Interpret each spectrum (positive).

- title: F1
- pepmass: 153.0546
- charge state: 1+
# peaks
65.039;11 "C5H5+ loss of C3H4O3"
70.980;7
84.011;10
88.990;10
93.033;12 "C6H5O+ loss of C2H4O2"
101.025;9
102.022;24
107.001;9
111.044;100 "C6H7O2+ loss of C2H2O"
112.006;9
125.060;78 "C7H9O2+ loss of CO"
129.020;15
130.016;38
153.054;46 "precursor"
C8H9O3+; most likely C8H8O3 as [M+H]+. No structure assigned. Eluted at 0.2 min.

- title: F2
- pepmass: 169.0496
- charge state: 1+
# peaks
89.060;10
95.085;8
109.028;35 "C6H5O2+ loss of C2H4O2"
109.065;12
111.044;8 "C6H7O2+ loss of C2H2O2"
113.964;7
123.080;15
126.031;16 "C6H6O3+•"
141.054;100 "C7H9O3+ loss of CO"
144.997;12
146.961;9
151.075;10
152.069;10
169.049;81 "precursor"
C8H9O4+; most likely C8H8O4 as [M+H]+. No structure assigned. Eluted at 0.4 min.
Candidates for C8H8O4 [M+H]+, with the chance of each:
  2,6-Dimethoxyquinone, COC1=CC(=O)C=C(OC)C1=O (0.18)
  2,5-Dimethoxy-1,4-benzoquinone, COC1=CC(=O)C(OC)=CC1=O (0.14)
  4,5-dimethoxycyclohexa-3,5-diene-1,2-dione, COC1=CC(=O)C(=O)C=C1OC (0.05)
  3,5-dimethoxycyclohexa-3,5-diene-1,2-dione, COC1=CC(=O)C(=O)C(OC)=C1 (0.04)
  not listed (0.59)

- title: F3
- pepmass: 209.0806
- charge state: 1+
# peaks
55.018;40 "C3H3O+ loss of C8H10O3"
59.049;18 "C3H7O+ loss of C8H6O3"
87.044;56 "C4H7O2+ loss of C7H6O2"
89.060;26 "C4H9O2+ loss of C7H4O2"
103.039;63 "C4H7O3+ loss of C7H6O"
103.075;12
121.065;24 "C8H9O+ loss of C3H4O3"
131.049;13 "C9H7O+ loss of C2H6O3"
145.028;16 "C9H5O2+ loss of C2H8O2"
149.060;37 "C9H9O2+ loss of C2H4O2"
163.096;32
177.054;100 "C10H9O3+ loss of CH4O"
191.069;27 "C11H11O3+ loss of H2O"
209.079;73 "precursor"
Ion formula C11H13O4+; adduct and structure open. Eluted at 0.4 min.

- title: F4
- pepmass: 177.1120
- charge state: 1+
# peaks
72.081;5
81.070;7 "C6H9+ loss of C2H8O4"
89.060;11 "C4H9O2+ loss of C4H8O2"
95.085;7 "C7H11+ loss of CH6O4"
97.065;100 "C6H9O+ loss of C2H8O3"
116.071;8
119.049;6
123.080;10 "C8H11O+ loss of 3 H2O"
141.091;95 "C8H13O2+ loss of 2 H2O"
142.094;5
149.060;6
C8H17O4+; most likely C8H16O4 as [M+H]+. No structure assigned. Eluted at 0.5 min.
Candidates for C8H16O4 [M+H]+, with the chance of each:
  CC(O)C1(O)CCC(O)OC1C (in silico) (0.08)
  2,3-Dihydropyrenophorolic acid, CC(O)CCC(O)CCC(=O)O (0.04)
  not listed (0.88)

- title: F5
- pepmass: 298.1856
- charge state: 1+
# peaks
87.044;24 "C4H7O2+"
89.060;49 "C4H9O2+"
103.039;74 "C4H7O3+ loss of C8H21NO4"
103.075;5 "C5H11O2+ loss of C7H17NO5"
121.086;21 "C5H13O3+ loss of C7H15NO4"
131.070;19 "C6H11O3+ loss of C6H17NO4"
133.086;46 "C6H13O3+ loss of C6H15NO4"
147.065;11 "C6H11O4+ loss of C6H17NO3"
151.096;5 "C6H15O4+ loss of C6H13NO3"
207.123;42 "C9H19O5+ loss of C3H9NO2"
235.117;34 "C10H19O6+ loss of C2H9NO"
253.128;100 "C10H21O7+ loss of C2H7N"
254.132;5
298.190;10
C12H28NO7+; most likely C12H24O7 as [M+NH4]+. No structure assigned. Likely class: Carboxylic acids and derivatives. Eluted at 0.6 min.
Candidates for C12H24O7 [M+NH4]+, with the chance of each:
  CCOC(=O)COCCOCCOCCOCCO (0.48)
  not listed (0.52)

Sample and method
Source given for the study: built environment
Mass spectrometer: Q Exactive
This injection: setting: teaching building; method: C18 positive ESI Q Exactive Plus; material: metal surface swab; surface location: floor_addIfOfficeOrLab; extract: 50% ethanol
Project: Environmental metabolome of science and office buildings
Tags: built environment
